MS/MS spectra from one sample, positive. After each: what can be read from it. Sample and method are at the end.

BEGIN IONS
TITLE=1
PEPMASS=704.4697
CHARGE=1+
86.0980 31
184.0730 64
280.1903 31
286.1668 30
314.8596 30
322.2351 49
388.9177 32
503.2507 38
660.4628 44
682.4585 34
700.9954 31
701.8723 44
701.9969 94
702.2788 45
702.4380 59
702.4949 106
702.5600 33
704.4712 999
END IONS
[M+H]+ of PC O-32:8, C40H66NO7P (rule-based lipid annotation). tR 761 s.
Peaks: 184.0730 C5H15NO4P+; 280.1903 C16H26NO3+; 704.4712 C40H67NO7P+ (precursor)

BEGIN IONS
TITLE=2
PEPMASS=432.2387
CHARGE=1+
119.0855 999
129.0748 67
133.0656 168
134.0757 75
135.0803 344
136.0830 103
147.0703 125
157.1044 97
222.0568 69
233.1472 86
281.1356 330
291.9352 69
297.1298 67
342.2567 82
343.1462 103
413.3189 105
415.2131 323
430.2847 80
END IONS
Composition C24H34NO6+; not identified further. tR 419 s.
Peaks: 119.0855 C9H11+; 133.0656 C9H9O+; 135.0803 C9H11O+; 222.0568 C14H8NO2+; 415.2131 C24H31O6+ (NH3 lost)

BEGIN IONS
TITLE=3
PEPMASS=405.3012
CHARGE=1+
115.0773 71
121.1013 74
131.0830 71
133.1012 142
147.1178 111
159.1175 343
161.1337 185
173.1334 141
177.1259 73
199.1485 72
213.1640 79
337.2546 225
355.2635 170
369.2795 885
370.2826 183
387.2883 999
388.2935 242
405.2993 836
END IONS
Ion C25H41O4+, likely [M+H]+ of C25H40O4; structure open. Likely class: Steroids and steroid derivatives. tR 436 s.
Peaks: 121.1013 C9H13+; 133.1012 C10H13+; 147.1178 C11H15+; 159.1175 C12H15+; 161.1337 C12H17+; 173.1334 C13H17+; 199.1485 C15H19+; 213.1640 C16H21+; 337.2546 C24H33O+ (CH8O3 lost); 355.2635 C24H35O2+ (CH6O2 lost); 369.2795 C25H37O2+ (2 H2O lost); 387.2883 C25H39O3+ (H2O lost); 405.2993 C25H41O4+ (precursor)

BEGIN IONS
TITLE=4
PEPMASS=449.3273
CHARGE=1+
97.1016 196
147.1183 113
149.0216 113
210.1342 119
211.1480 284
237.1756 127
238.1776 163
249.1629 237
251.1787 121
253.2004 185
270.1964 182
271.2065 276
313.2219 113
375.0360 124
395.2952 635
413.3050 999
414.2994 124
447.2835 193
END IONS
Composition C27H45O5+; not identified further. Likely class: Steroids and steroid derivatives. tR 384 s.
Peaks: 97.1016 C7H13+; 147.1183 C11H15+; 211.1480 C16H19+; 270.1964 C19H26O+•; 271.2065 C19H27O+; 395.2952 C27H39O2+ (3 H2O lost); 413.3050 C27H41O3+ (2 H2O lost)

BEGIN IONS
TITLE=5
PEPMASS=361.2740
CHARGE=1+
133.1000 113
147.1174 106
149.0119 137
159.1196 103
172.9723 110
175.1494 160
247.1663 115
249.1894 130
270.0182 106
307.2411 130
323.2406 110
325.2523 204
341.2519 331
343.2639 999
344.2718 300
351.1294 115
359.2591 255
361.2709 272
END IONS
Composition C23H37O3+; not identified further. tR 386 s.
Structure candidates for C23H36O3 [M+H]+, most likely first: 38% CC(CC(=O)O)C1CCC2C3CC=C4CC(O)CCC4(C)C3CCC12C; 62% not listed
Peaks: 147.1174 C11H15+; 175.1494 C13H19+; 307.2411 C23H31+ (3 H2O lost); 325.2523 C23H33O+ (2 H2O lost); 343.2639 C23H35O2+ (H2O lost); 344.2718 C23H36O2+•; 361.2709 C23H37O3+ (precursor)

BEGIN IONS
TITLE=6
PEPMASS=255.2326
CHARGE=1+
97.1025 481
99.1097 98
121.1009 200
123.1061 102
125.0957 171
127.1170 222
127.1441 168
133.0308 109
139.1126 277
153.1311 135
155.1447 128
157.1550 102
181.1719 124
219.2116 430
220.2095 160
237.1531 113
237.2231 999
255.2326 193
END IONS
Composition C16H31O2+; not identified further. tR 598 s.
Peaks: 97.1025 C7H13+; 121.1009 C9H13+; 125.0957 C8H13O+; 139.1126 C9H15O+; 219.2116 C16H27+ (2 H2O lost); 237.2231 C16H29O+ (H2O lost); 255.2326 C16H31O2+ (precursor)

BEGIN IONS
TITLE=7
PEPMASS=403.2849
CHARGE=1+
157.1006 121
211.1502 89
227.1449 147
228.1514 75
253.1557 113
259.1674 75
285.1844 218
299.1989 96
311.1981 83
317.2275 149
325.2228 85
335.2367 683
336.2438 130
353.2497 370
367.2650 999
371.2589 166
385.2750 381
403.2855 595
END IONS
Composition C25H39O4+; not identified further. tR 421 s.
Peaks: 157.1006 C12H13+; 211.1502 C16H19+; 227.1449 C16H19O+; 285.1844 C19H25O2+; 299.1989 C20H27O2+; 317.2275 C24H29+ (CH10O4 lost); 335.2367 C24H31O+ (CH8O3 lost); 336.2438 C24H32O+•; 353.2497 C24H33O2+ (CH6O2 lost); 367.2650 C25H35O2+ (2 H2O lost); 371.2589 C24H35O3+ (CH4O lost); 385.2750 C25H37O3+ (H2O lost); 403.2855 C25H39O4+ (precursor)

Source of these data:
Organism: Mus musculus
Instrument: maXis
Preparation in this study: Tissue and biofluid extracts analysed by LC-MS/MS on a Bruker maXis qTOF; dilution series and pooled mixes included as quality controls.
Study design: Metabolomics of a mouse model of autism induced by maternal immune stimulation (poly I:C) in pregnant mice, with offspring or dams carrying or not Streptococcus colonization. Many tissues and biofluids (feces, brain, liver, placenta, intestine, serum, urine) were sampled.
Material: liver
Treatment: saline, Streptococcus
Project: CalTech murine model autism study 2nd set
